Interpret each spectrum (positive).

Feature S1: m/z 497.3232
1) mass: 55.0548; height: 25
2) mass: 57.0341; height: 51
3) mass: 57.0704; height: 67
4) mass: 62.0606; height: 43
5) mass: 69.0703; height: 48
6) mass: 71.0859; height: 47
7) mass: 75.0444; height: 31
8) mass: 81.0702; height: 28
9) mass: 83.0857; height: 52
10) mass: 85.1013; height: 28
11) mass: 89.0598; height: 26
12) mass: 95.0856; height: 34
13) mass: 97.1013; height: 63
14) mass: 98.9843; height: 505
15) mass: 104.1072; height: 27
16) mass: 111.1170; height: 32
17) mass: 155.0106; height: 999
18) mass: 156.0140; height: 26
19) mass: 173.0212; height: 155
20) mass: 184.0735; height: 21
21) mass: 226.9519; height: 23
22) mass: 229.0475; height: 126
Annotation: Lipid LPG O-18:1 (C24H49O8P, [M+H]+); chains and positions are not fixed. (p = 0.94). RT = 374 s.
Assigned peaks: 229.0475: C6H14O7P+; 173.0212: C3H10O6P+; 155.0106: C3H8O5P+; 98.9843: H4O4P+; 97.1013: C7H13+; 83.0857: C6H11+; 71.0859: C5H11+; 69.0703: C5H9+; 57.0704: C4H9+; 57.0341: C3H5O+

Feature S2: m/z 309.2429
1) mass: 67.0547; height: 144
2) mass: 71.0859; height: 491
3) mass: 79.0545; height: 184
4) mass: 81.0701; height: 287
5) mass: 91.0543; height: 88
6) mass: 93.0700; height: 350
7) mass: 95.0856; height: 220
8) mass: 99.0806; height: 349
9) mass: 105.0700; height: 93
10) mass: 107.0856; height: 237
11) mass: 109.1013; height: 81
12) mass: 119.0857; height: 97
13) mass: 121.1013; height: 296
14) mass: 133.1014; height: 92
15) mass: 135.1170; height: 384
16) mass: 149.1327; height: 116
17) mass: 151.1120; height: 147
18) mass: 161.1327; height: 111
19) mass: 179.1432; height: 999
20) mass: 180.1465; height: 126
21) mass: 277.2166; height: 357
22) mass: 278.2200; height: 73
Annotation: Ion formula C19H33O3+; adduct and structure open. Class: Fatty Acyls. (p = 1.00). RT = 370 s.
Assigned peaks: 277.2166: C18H29O2+ (loss of CH4O); 179.1432: C12H19O+; 161.1327: C12H17+; 151.1120: C10H15O+; 149.1327: C11H17+; 135.1170: C10H15+; 133.1014: C10H13+; 119.0857: C9H11+; 109.1013: C8H13+; 107.0856: C8H11+; 105.0700: C8H9+; 99.0806: C6H11O+; 95.0856: C7H11+; 93.0700: C7H9+; 91.0543: C7H7+; 81.0701: C6H9+; 79.0545: C6H7+; 71.0859: C5H11+; 67.0547: C5H7+

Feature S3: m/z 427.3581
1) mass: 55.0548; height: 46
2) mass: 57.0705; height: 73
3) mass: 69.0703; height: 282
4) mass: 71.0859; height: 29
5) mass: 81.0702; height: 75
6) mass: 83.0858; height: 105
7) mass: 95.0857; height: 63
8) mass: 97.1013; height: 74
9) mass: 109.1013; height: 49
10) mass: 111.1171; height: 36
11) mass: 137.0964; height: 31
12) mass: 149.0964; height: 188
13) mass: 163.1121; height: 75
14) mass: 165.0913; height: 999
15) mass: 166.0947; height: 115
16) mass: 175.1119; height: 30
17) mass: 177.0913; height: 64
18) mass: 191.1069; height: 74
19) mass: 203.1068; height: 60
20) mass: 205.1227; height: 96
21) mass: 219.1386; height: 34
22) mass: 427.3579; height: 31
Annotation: Ion formula C29H47O2+; adduct and structure open. Class: Prenol lipids. (p = 0.94). RT = 397 s.
Possible structures for C29H46O2 [M+H]+ (probability): CC(C)=CCCC(C)=CCCC(C)CCCC1(C)CCc2c(C)c(O)c(C)c(C)c2O1: 48%; something else: 52%
Assigned peaks: 427.3579: precursor; 205.1227: C13H17O2+; 203.1068: C13H15O2+; 191.1069: C12H15O2+; 177.0913: C11H13O2+; 165.0913: C10H13O2+; 163.1121: C11H15O+; 149.0964: C10H13O+; 109.1013: C8H13+; 97.1013: C7H13+; 95.0857: C7H11+; 83.0858: C6H11+; 81.0702: C6H9+; 69.0703: C5H9+; 57.0705: C4H9+; 55.0548: C4H7+

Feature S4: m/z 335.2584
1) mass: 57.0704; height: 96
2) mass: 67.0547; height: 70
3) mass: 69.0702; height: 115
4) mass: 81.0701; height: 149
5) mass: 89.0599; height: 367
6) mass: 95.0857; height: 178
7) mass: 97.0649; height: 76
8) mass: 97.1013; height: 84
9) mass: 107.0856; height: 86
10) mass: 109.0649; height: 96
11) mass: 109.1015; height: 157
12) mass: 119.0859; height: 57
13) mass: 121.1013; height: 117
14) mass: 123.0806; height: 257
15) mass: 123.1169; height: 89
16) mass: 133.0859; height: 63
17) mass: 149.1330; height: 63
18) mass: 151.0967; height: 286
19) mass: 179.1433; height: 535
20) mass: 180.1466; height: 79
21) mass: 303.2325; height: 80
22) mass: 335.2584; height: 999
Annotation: Ion formula C21H35O3+; adduct and structure open. (p = 0.99). RT = 367 s.
Possible structures (probability): methyl 9-(3,4-dimethyl-5-pentylfuran-2-yl)non-8-enoate, CCCCCc1oc(C=CCCCCCCC(=O)OC)c(C)c1C as [M+H]+: 23%; CCCCCc1oc(C(O)CCCCCCCC(=O)OC)c(C)c1C as [M+H-H2O]+: 4%; something else: 73%
Assigned peaks: 335.2584: precursor; 303.2325: C20H31O2+ (loss of CH4O); 179.1433: C12H19O+; 149.1330: C11H17+; 123.1169: C9H15+; 123.0806: C8H11O+; 119.0859: C9H11+; 109.1015: C8H13+; 109.0649: C7H9O+; 107.0856: C8H11+; 97.1013: C7H13+; 97.0649: C6H9O+; 95.0857: C7H11+; 81.0701: C6H9+; 69.0702: C5H9+; 67.0547: C5H7+; 57.0704: C4H9+

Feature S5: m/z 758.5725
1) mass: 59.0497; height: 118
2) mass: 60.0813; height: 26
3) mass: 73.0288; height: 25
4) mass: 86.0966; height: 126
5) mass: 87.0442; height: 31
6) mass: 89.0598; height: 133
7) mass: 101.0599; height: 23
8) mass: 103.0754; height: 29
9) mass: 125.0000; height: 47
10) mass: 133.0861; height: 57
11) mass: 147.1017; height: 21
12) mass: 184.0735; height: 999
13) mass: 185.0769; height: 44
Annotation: Fragments are those of a phosphatidylcholine. Mass fits PC 34:2, C42H80NO8P, as [M+H]+. RT = 389 s.
Assigned peaks: 184.0735: C5H15NO4P+; 125.0000: C2H6O4P+; 86.0966: C5H12N+; 59.0497: C3H7O+

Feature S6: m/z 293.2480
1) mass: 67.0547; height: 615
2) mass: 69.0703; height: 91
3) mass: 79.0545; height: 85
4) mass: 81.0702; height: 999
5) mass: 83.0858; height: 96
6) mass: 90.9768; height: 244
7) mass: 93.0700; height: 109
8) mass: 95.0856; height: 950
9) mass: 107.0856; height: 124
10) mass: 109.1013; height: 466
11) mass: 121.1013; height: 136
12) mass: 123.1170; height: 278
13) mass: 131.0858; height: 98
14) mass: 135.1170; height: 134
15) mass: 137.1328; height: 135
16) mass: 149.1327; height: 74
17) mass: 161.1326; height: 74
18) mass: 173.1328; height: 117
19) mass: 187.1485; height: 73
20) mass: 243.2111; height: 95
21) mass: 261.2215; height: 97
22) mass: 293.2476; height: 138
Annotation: Ion formula C19H33O2+; adduct and structure open. (p = 1.00). RT = 358 s.
Assigned peaks: 293.2476: precursor; 261.2215: C18H29O+ (loss of CH4O); 243.2111: C18H27+ (loss of CH6O2); 161.1326: C12H17+; 149.1327: C11H17+; 137.1328: C10H17+; 135.1170: C10H15+; 131.0858: C10H11+; 123.1170: C9H15+; 109.1013: C8H13+; 107.0856: C8H11+; 95.0856: C7H11+; 93.0700: C7H9+; 83.0858: C6H11+; 81.0702: C6H9+; 79.0545: C6H7+; 69.0703: C5H9+; 67.0547: C5H7+

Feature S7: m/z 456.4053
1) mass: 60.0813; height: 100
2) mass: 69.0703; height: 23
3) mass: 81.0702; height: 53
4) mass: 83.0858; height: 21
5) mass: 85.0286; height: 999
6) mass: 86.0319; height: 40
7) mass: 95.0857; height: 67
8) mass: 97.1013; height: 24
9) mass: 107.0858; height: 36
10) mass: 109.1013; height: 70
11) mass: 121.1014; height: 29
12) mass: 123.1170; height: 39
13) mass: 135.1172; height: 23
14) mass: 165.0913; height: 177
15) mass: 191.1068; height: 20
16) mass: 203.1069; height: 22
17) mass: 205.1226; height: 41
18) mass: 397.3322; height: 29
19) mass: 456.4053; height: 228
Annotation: CAR 20:0, C27H53NO4, [M+H]+; acylcarnitine by its class-specific fragments. RT = 382 s.
Assigned peaks: 456.4053: precursor; 205.1226: C13H17O2+; 165.0913: C10H13O2+; 109.1013: C8H13+; 95.0857: C7H11+; 85.0286: C4H5O2+; 81.0702: C6H9+; 60.0813: C3H10N+

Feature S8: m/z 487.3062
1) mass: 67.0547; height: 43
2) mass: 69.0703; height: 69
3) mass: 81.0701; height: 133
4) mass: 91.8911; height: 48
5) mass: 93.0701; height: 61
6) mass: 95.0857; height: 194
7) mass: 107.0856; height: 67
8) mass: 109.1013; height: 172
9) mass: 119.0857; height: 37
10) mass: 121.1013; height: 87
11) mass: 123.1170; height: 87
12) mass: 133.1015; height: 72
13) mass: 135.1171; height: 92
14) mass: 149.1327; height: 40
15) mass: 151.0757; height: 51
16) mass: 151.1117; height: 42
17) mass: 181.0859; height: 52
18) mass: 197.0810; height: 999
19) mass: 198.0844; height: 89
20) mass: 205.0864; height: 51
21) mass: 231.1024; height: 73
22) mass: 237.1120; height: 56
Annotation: Ion formula C29H43O6+; adduct and structure open. Class: Prenol lipids. (p = 1.00). RT = 382 s.
Assigned peaks: 237.1120: C13H17O4+; 231.1024: C14H15O3+; 205.0864: C12H13O3+; 197.0810: C10H13O4+; 181.0859: C10H13O3+; 151.1117: C10H15O+; 151.0757: C9H11O2+; 149.1327: C11H17+; 135.1171: C10H15+; 133.1015: C10H13+; 123.1170: C9H15+; 109.1013: C8H13+; 107.0856: C8H11+; 95.0857: C7H11+; 93.0701: C7H9+; 81.0701: C6H9+; 69.0703: C5H9+; 67.0547: C5H7+

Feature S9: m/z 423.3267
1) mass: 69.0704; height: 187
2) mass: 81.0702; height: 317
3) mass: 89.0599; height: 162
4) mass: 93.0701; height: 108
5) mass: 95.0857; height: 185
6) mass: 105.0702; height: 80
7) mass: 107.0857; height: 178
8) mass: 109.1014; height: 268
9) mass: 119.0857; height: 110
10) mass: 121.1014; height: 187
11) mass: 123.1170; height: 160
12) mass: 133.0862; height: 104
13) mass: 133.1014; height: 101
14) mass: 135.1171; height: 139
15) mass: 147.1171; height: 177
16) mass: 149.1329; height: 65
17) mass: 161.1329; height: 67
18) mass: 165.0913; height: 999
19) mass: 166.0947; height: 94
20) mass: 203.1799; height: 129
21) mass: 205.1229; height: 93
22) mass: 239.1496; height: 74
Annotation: Ion formula C29H43O2+; adduct and structure open. Class: Prenol lipids. (p = 1.00). RT = 390 s.
Possible structures (probability): Vatiquinone, CC(C)=CCCC(C)=CCCC(C)=CCCC(C)(O)CCC1=C(C)C(=O)C(C)=C(C)C1=O as [M+H-H2O]+: 30%; CC(C)=CCCC(C)=CC=CC(C)=CCCC1(C)CCc2c(C)c(O)c(C)c(C)c2O1 as [M+H]+: 10%; something else: 60%
Assigned peaks: 205.1229: C13H17O2+; 203.1799: C15H23+; 165.0913: C10H13O2+; 161.1329: C12H17+; 149.1329: C11H17+; 147.1171: C11H15+; 135.1171: C10H15+; 133.1014: C10H13+; 123.1170: C9H15+; 119.0857: C9H11+; 109.1014: C8H13+; 107.0857: C8H11+; 105.0702: C8H9+; 95.0857: C7H11+; 93.0701: C7H9+; 81.0702: C6H9+; 69.0704: C5H9+

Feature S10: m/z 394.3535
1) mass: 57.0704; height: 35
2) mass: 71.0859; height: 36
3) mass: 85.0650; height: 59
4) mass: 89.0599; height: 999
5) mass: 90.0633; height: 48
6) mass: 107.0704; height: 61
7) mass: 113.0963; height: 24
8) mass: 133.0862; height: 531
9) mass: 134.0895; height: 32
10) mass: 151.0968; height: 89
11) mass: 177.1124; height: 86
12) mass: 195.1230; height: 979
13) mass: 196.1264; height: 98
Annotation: C21H48NO5+; most likely C21H44O5 as [M+NH4]+. No structure assigned. Class: Organooxygen compounds. (p = 0.98). RT = 367 s.
Possible structures for C21H44O5 [M+NH4]+ (probability): 2-[2-[2-(2-tridecoxyethoxy)ethoxy]ethoxy]ethanol, CCCCCCCCCCCCCOCCOCCOCCOCCO: 13%; 2-[2-[2-(2-tridecan-7-yloxyethoxy)ethoxy]ethoxy]ethanol, CCCCCCC(CCCCCC)OCCOCCOCCOCCO: 6%; CCCCCCCCCCCC(C)OCCOCCOCCOCCO (in silico): 4%; something else: 77%
Assigned peaks: 195.1230: C8H19O5+; 151.0968: C6H15O4+; 107.0704: C4H11O3+; 85.0650: C5H9O+

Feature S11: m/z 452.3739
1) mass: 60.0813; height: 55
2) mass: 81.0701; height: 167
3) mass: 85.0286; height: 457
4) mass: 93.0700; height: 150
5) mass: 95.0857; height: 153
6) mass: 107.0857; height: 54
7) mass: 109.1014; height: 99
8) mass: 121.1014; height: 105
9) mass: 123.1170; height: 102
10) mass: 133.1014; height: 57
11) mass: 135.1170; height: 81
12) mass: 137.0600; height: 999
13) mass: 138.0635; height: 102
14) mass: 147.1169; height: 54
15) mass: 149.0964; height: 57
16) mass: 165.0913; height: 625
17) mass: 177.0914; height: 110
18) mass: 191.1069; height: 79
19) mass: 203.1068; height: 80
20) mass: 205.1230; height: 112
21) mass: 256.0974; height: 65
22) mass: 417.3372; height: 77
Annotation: Ion formula C27H50NO4+; adduct and structure open. (p = 0.96). RT = 358 s.
Assigned peaks: 417.3372: C27H45O3+ (loss of H2O + NH3); 205.1230: C13H17O2+; 203.1068: C13H15O2+; 191.1069: C12H15O2+; 177.0914: C11H13O2+; 165.0913: C10H13O2+; 149.0964: C10H13O+; 147.1169: C11H15+; 137.0600: C8H9O2+; 135.1170: C10H15+; 133.1014: C10H13+; 123.1170: C9H15+; 109.1014: C8H13+; 107.0857: C8H11+; 95.0857: C7H11+; 93.0700: C7H9+; 85.0286: C4H5O2+; 81.0701: C6H9+

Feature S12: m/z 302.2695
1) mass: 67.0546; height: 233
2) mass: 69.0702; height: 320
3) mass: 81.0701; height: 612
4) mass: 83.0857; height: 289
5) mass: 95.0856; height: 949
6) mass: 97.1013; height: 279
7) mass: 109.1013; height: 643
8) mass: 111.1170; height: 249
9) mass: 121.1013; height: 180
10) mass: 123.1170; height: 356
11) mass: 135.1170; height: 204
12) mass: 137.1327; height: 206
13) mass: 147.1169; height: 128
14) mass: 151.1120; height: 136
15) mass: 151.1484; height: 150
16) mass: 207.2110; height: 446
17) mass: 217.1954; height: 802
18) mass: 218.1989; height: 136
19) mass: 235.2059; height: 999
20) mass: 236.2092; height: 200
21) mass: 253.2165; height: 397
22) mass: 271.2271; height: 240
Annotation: C17H36NO3+; most likely C17H32O3 as [M+NH4]+. No structure assigned. (p = 0.99). RT = 378 s.
Assigned peaks: 271.2271: C16H31O3+ (loss of CH5N); 253.2165: C16H29O2+ (loss of CH7NO); 235.2059: C16H27O+ (loss of CH9NO2); 217.1954: C16H25+ (loss of CH11NO3); 207.2110: C15H27+ (loss of C2H9NO3); 151.1484: C11H19+; 151.1120: C10H15O+; 147.1169: C11H15+; 137.1327: C10H17+; 135.1170: C10H15+; 123.1170: C9H15+; 111.1170: C8H15+; 109.1013: C8H13+; 97.1013: C7H13+; 95.0856: C7H11+; 83.0857: C6H11+; 81.0701: C6H9+; 69.0702: C5H9+; 67.0546: C5H7+

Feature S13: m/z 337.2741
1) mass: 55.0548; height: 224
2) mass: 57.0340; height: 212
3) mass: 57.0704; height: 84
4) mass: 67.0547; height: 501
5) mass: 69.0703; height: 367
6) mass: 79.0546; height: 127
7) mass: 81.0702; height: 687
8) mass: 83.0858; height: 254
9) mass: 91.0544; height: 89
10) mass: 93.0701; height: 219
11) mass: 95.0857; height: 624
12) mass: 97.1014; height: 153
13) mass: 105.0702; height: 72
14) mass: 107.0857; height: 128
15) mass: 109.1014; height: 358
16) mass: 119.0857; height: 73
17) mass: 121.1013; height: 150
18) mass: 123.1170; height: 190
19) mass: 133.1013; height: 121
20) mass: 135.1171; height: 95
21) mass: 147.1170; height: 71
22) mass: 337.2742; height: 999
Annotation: Ion formula C21H37O3+; adduct and structure open. (p = 1.00). RT = 363 s.
Assigned peaks: 337.2742: precursor; 147.1170: C11H15+; 135.1171: C10H15+; 133.1013: C10H13+; 123.1170: C9H15+; 119.0857: C9H11+; 109.1014: C8H13+; 107.0857: C8H11+; 105.0702: C8H9+; 97.1014: C7H13+; 95.0857: C7H11+; 93.0701: C7H9+; 91.0544: C7H7+; 83.0858: C6H11+; 81.0702: C6H9+; 79.0546: C6H7+; 69.0703: C5H9+; 67.0547: C5H7+; 57.0704: C4H9+; 57.0340: C3H5O+; 55.0548: C4H7+

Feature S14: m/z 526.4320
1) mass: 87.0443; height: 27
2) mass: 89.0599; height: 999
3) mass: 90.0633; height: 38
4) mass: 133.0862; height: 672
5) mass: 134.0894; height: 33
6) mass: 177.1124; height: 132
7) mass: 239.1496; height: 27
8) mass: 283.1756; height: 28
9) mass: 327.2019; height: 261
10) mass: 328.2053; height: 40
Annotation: C27H60NO8+; most likely C27H56O8 as [M+NH4]+. No structure assigned. Class: Organooxygen compounds. (p = 0.99). RT = 365 s.
Possible structures for C27H56O8 [M+NH4]+ (probability): CCCCCCCCCCCCCOCCOCCOCCOCCOCCOCCOCCO: 19%; CCCCCCCCCCCC(C)OCCOCCOCCOCCOCCOCCOCCO (in silico): 10%; something else: 71%
Assigned peaks: 327.2019: C14H31O8+

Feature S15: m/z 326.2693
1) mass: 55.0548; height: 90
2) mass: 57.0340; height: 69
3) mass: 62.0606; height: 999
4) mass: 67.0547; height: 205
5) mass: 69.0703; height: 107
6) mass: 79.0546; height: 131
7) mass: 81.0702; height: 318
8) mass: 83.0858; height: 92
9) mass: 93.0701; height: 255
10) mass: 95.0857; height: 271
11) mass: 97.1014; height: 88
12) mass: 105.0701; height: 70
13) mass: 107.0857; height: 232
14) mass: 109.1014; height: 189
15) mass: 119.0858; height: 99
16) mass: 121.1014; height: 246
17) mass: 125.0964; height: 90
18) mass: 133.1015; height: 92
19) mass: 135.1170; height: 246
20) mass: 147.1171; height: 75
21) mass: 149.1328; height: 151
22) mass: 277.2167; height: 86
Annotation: Ion formula C19H36NO3+; adduct and structure open. (p = 0.96). RT = 371 s.
Assigned peaks: 277.2167: C18H29O2+ (loss of CH7NO); 149.1328: C11H17+; 147.1171: C11H15+; 135.1170: C10H15+; 133.1015: C10H13+; 125.0964: C8H13O+; 119.0858: C9H11+; 109.1014: C8H13+; 107.0857: C8H11+; 105.0701: C8H9+; 97.1014: C7H13+; 95.0857: C7H11+; 93.0701: C7H9+; 83.0858: C6H11+; 81.0702: C6H9+; 79.0546: C6H7+; 69.0703: C5H9+; 67.0547: C5H7+; 62.0606: C2H8NO+; 57.0340: C3H5O+; 55.0548: C4H7+

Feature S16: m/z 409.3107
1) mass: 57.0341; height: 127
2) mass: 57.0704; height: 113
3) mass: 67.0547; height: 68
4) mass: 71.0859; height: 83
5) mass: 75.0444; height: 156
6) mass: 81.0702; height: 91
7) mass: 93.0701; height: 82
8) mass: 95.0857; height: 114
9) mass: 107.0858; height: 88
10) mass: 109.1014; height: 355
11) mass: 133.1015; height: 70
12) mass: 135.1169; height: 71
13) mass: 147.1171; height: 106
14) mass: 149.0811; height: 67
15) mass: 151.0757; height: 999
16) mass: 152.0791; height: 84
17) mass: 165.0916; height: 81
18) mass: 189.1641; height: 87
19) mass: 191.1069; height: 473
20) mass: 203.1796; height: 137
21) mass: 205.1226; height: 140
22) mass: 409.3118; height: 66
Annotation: Ion formula C28H41O2+; adduct and structure open. Class: Prenol lipids. (p = 0.99). RT = 380 s.
Assigned peaks: 409.3118: precursor; 205.1226: C13H17O2+; 203.1796: C15H23+; 191.1069: C12H15O2+; 189.1641: C14H21+; 165.0916: C10H13O2+; 151.0757: C9H11O2+; 147.1171: C11H15+; 135.1169: C10H15+; 133.1015: C10H13+; 109.1014: C8H13+; 107.0858: C8H11+; 95.0857: C7H11+; 93.0701: C7H9+; 81.0702: C6H9+; 75.0444: C3H7O2+; 71.0859: C5H11+; 67.0547: C5H7+; 57.0704: C4H9+; 57.0341: C3H5O+

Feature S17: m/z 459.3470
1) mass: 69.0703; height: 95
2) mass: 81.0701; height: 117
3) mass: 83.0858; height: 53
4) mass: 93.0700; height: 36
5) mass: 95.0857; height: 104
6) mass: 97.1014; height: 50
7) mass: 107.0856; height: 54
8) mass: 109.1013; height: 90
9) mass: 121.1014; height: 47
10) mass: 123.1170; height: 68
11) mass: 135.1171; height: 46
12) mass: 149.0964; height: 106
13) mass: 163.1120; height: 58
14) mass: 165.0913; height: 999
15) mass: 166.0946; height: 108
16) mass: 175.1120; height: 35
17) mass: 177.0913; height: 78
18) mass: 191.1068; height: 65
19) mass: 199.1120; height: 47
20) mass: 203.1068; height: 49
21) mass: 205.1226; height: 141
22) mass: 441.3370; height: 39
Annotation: Ion formula C29H47O4+; adduct and structure open. Class: Prenol lipids. (p = 1.00). RT = 390 s.
Assigned peaks: 205.1226: C13H17O2+; 203.1068: C13H15O2+; 199.1120: C14H15O+; 191.1068: C12H15O2+; 177.0913: C11H13O2+; 165.0913: C10H13O2+; 163.1120: C11H15O+; 149.0964: C10H13O+; 135.1171: C10H15+; 123.1170: C9H15+; 109.1013: C8H13+; 107.0856: C8H11+; 97.1014: C7H13+; 95.0857: C7H11+; 83.0858: C6H11+; 81.0701: C6H9+; 69.0703: C5H9+

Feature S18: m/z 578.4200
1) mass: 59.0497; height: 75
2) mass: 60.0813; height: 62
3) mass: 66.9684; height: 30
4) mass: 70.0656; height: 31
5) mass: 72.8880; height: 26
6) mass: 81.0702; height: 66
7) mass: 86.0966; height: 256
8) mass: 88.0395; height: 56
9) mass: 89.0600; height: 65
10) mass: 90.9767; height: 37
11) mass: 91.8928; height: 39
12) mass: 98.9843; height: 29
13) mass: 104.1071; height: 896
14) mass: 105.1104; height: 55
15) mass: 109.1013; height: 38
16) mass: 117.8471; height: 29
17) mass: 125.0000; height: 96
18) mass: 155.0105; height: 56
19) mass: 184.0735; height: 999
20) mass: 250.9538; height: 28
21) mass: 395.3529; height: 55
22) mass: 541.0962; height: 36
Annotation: [M+H]+ of LPC 22:1, C30H60NO7P (rule-based lipid annotation). RT = 375 s.
Assigned peaks: 395.3529: C25H47O3+; 184.0735: C5H15NO4P+; 155.0105: C3H8O5P+; 125.0000: C2H6O4P+; 104.1071: C5H14NO+; 88.0395: C3H6NO2+; 86.0966: C5H12N+; 81.0702: C6H9+; 60.0813: C3H10N+; 59.0497: C3H7O+

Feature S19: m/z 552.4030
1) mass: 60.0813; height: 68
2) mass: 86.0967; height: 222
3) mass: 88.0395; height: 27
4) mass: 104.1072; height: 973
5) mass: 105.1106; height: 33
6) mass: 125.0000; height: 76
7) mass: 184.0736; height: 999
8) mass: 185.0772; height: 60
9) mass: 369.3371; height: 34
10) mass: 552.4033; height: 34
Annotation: Fragments are those of a lysophosphatidylcholine. Mass fits LPC 20:0, C28H58NO7P, as [M+H]+. RT = 369 s.
Assigned peaks: 552.4033: precursor; 184.0736: C5H15NO4P+; 125.0000: C2H6O4P+; 104.1072: C5H14NO+; 86.0967: C5H12N+; 60.0813: C3H10N+

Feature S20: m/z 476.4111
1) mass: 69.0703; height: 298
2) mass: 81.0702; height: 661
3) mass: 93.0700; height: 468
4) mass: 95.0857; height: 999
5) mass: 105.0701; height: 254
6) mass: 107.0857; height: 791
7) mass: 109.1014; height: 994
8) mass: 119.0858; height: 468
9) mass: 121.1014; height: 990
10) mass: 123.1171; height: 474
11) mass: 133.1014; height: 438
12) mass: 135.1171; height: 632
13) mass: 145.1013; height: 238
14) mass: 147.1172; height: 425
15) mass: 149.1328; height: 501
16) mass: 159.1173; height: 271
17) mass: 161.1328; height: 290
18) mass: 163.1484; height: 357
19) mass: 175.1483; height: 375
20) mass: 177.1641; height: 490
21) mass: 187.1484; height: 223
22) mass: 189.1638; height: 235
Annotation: C30H54NO3+; most likely C30H50O3 as [M+NH4]+. No structure assigned. Class: Prenol lipids. (p = 0.94). RT = 395 s.
Assigned peaks: 189.1638: C14H21+; 187.1484: C14H19+; 177.1641: C13H21+; 175.1483: C13H19+; 163.1484: C12H19+; 161.1328: C12H17+; 159.1173: C12H15+; 149.1328: C11H17+; 147.1172: C11H15+; 145.1013: C11H13+; 135.1171: C10H15+; 133.1014: C10H13+; 123.1171: C9H15+; 119.0858: C9H11+; 109.1014: C8H13+; 107.0857: C8H11+; 105.0701: C8H9+; 95.0857: C7H11+; 93.0700: C7H9+; 81.0702: C6H9+; 69.0703: C5H9+

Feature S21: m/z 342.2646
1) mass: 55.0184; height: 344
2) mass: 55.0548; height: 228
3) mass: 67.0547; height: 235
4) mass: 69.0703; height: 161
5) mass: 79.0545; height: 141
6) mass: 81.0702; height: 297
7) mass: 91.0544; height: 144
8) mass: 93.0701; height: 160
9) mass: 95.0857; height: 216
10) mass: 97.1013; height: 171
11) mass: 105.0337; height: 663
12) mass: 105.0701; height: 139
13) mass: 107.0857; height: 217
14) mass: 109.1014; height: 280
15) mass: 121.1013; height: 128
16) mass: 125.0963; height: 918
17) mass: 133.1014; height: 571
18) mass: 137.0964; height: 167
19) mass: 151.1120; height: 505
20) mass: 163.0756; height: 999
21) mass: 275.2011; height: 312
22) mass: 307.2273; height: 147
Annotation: Ion formula C19H36NO4+; adduct and structure open. (p = 0.99). RT = 365 s.
Assigned peaks: 307.2273: C19H31O3+ (loss of H2O + NH3); 275.2011: C18H27O2+ (loss of CH9NO2); 163.0756: C10H11O2+; 151.1120: C10H15O+; 137.0964: C9H13O+; 133.1014: C10H13+; 125.0963: C8H13O+; 109.1014: C8H13+; 107.0857: C8H11+; 105.0701: C8H9+; 105.0337: C7H5O+; 97.1013: C7H13+; 95.0857: C7H11+; 93.0701: C7H9+; 91.0544: C7H7+; 81.0702: C6H9+; 79.0545: C6H7+; 69.0703: C5H9+; 67.0547: C5H7+; 55.0548: C4H7+; 55.0184: C3H3O+

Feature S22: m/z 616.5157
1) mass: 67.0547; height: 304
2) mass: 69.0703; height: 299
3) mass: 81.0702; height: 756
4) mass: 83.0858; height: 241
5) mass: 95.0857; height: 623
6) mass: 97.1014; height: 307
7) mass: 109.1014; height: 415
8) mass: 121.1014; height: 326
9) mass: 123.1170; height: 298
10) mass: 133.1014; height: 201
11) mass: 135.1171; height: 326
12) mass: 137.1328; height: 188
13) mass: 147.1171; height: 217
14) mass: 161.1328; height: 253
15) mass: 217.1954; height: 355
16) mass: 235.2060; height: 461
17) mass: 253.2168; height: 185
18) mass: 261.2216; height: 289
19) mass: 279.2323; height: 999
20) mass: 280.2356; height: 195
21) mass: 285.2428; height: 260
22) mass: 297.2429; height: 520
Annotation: Ion formula C35H70NO7+; adduct and structure open. (p = 1.00). RT = 393 s.
Assigned peaks: 297.2429: C18H33O3+; 285.2428: C17H33O3+; 279.2323: C18H31O2+; 261.2216: C18H29O+; 253.2168: C16H29O2+; 235.2060: C16H27O+; 217.1954: C16H25+; 161.1328: C12H17+; 147.1171: C11H15+; 137.1328: C10H17+; 135.1171: C10H15+; 133.1014: C10H13+; 123.1170: C9H15+; 109.1014: C8H13+; 97.1014: C7H13+; 95.0857: C7H11+; 83.0858: C6H11+; 81.0702: C6H9+; 69.0703: C5H9+; 67.0547: C5H7+

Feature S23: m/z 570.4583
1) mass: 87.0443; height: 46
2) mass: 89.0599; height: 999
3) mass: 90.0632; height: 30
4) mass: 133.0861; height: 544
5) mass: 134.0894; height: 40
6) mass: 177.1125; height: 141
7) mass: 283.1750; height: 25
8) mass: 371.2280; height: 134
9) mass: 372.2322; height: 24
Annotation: C29H64NO9+; most likely C29H60O9 as [M+NH4]+. No structure assigned. Class: Organooxygen compounds. (p = 0.96). RT = 363 s.
Possible structures for C29H60O9 [M+NH4]+ (probability): CCCCCCCCCCCC(C)OCCOCCOCCOCCOCCOCCOCCOCCO: 26%; CCCCCCCCCCCCCOCCOCCOCCOCCOCCOCCOCCOCCO: 14%; CCCCCCCCCCC(CC)OCCOCCOCCOCCOCCOCCOCCOCCO (in silico): 4%; CCCCCCC(CCCCCC)OCCOCCOCCOCCOCCOCCOCCOCCO (in silico): 3%; something else: 53%
Assigned peaks: 371.2280: C16H35O9+; 177.1125: C8H17O4+; 133.0861: C6H13O3+; 89.0599: C4H9O2+; 87.0443: C4H7O2+

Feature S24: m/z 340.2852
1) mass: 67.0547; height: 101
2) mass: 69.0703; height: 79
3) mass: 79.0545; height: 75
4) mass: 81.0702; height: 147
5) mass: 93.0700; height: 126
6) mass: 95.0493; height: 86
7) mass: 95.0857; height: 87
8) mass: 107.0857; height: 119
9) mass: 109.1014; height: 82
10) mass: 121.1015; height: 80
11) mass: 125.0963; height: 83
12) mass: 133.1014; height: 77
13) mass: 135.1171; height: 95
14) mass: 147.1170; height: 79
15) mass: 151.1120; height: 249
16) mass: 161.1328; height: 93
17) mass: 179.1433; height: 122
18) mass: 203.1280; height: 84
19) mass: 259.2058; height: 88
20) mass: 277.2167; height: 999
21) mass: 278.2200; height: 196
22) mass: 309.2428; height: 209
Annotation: Ion formula C20H38NO3+; adduct and structure open. (p = 0.99). RT = 373 s.
Assigned peaks: 309.2428: C19H33O3+ (loss of CH5N); 277.2167: C18H29O2+ (loss of C2H9NO); 259.2058: C18H27O+ (loss of C2H11NO2); 179.1433: C12H19O+; 161.1328: C12H17+; 151.1120: C10H15O+; 147.1170: C11H15+; 135.1171: C10H15+; 133.1014: C10H13+; 125.0963: C8H13O+; 109.1014: C8H13+; 107.0857: C8H11+; 95.0857: C7H11+; 95.0493: C6H7O+; 93.0700: C7H9+; 81.0702: C6H9+; 79.0545: C6H7+; 69.0703: C5H9+; 67.0547: C5H7+

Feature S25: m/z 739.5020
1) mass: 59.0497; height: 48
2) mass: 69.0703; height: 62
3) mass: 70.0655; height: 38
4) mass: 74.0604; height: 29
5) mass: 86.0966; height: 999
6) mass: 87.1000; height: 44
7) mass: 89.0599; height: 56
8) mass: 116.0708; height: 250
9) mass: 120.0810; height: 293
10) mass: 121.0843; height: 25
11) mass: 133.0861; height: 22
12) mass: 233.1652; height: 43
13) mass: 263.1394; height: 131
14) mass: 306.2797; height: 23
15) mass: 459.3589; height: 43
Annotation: C42H67N4O7+; most likely C42H66N4O7 as [M+H]+. No structure assigned. Class: Carboxylic acids and derivatives. (p = 0.91). RT = 370 s.
Possible structures for C42H66N4O7 [M+H]+ (probability): CCCCCC=CCC=CCCCCCCCC(=O)NC(C(=O)NC(C(=O)NC(Cc1ccccc1)C(=O)N1CCCC1C(=O)O)C(C)CC)C(C)O (in silico): 18%; something else: 82%
Assigned peaks: 459.3589: C28H47N2O3+; 263.1394: C14H19N2O3+; 233.1652: C14H21N2O+; 120.0810: C8H10N+; 116.0708: C5H10NO2+; 86.0966: C5H12N+; 69.0703: C5H9+; 59.0497: C3H7O+

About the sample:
Organism: Mus musculus
Mass spectrometer: Q Exactive
Method: C18 positive mode DDA Q Exactive
Material: feces
Study: Maternal Infant Mouse Antibiotics
Repository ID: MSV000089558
